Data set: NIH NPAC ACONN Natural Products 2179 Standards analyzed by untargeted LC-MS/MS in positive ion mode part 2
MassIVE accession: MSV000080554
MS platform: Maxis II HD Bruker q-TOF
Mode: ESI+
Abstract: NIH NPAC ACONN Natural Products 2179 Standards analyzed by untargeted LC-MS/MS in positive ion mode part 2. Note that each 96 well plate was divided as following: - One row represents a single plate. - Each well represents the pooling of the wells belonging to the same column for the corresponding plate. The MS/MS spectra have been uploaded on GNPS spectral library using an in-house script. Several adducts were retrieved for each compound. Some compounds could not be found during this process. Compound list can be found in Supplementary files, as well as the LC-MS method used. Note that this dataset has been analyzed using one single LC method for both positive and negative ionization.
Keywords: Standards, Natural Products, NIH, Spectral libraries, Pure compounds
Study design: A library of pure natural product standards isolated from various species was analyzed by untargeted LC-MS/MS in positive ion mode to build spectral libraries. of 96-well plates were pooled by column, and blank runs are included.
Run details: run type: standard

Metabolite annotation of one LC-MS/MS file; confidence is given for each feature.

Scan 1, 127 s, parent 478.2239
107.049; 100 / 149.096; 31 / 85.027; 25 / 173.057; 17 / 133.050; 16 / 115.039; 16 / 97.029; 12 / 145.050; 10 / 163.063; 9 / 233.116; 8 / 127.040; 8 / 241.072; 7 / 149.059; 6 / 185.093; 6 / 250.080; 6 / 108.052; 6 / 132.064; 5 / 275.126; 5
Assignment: [M+NH4]+ of C21H32O11: CC(CCc1ccc(O)cc1)OC1OC(COC2OCC(O)(CO)C2O)C(O)C(O)C1O, or an isomer much like it. Likely class: Fatty Acyls. (p = 0.93).
Structure candidates for C21H32O11 [M+NH4]+, most likely first: CC(CCc1ccc(O)cc1)OC1OC(COC2OC(CO)C(O)C2O)C(O)C(O)C1O (0.20); CC(CCc1ccc(O)cc1)OC1OC(COC2OCC(O)(CO)C2O)C(O)C(O)C1O (0.08); CC(CCc1ccc(O)cc1)OC1OC(COC2OCC(O)C(O)C2O)C(O)C(O)C1O (0.07); something else (0.65)

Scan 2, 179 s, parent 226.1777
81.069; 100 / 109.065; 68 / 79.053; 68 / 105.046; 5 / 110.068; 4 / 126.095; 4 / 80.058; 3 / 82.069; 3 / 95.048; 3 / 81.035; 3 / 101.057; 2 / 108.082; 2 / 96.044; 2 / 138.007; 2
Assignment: Ion formula C13H24NO2+; adduct and structure open. (p = 1.00)

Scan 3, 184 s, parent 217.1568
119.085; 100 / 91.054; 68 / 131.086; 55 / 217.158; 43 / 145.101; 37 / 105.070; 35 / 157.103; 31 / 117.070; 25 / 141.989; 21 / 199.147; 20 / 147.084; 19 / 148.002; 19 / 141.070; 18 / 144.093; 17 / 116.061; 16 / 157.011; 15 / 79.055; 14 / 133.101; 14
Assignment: Ion formula C15H21O+; adduct and structure open. (p = 0.92)

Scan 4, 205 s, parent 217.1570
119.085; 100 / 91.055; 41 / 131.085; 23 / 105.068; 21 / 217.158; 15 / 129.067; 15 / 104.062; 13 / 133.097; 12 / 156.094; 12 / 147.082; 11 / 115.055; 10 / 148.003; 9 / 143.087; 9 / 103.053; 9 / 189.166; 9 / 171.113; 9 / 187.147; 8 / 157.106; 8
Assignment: Ion formula C15H21O+; adduct and structure open. (p = 0.99).
Structure candidates, most likely first: alpha-hexylcinnamaldehyde, CCCCCCC(C=O)=Cc1ccccc1 as [M+H]+ (0.07); Procurcumenol, CC1=CC(=O)C(=C(C)C)CC2C1CCC2(C)O as [M+H-H2O]+ (0.04); something else (0.89)

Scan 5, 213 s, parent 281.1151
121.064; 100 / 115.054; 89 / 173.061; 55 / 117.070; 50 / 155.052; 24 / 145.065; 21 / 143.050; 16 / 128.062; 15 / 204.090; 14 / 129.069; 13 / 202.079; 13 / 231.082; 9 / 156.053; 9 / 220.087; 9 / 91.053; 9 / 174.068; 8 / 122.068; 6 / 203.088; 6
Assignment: Ion C18H17O3+, likely [M+H]+ of C18H16O3; structure open. (p = 0.93).
Structure candidates for C18H16O3 [M+H]+, most likely first: COc1ccc(CC2=C(c3ccccc3)COC2=O)cc1 (in silico) (0.12); something else (0.88)

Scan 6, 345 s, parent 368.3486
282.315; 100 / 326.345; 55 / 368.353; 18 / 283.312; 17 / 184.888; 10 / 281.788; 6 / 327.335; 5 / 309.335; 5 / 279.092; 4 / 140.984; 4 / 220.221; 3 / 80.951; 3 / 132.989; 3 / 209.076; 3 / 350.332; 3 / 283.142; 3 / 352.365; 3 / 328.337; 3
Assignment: Ion formula C23H46NO2+; adduct and structure open. (p = 0.98)
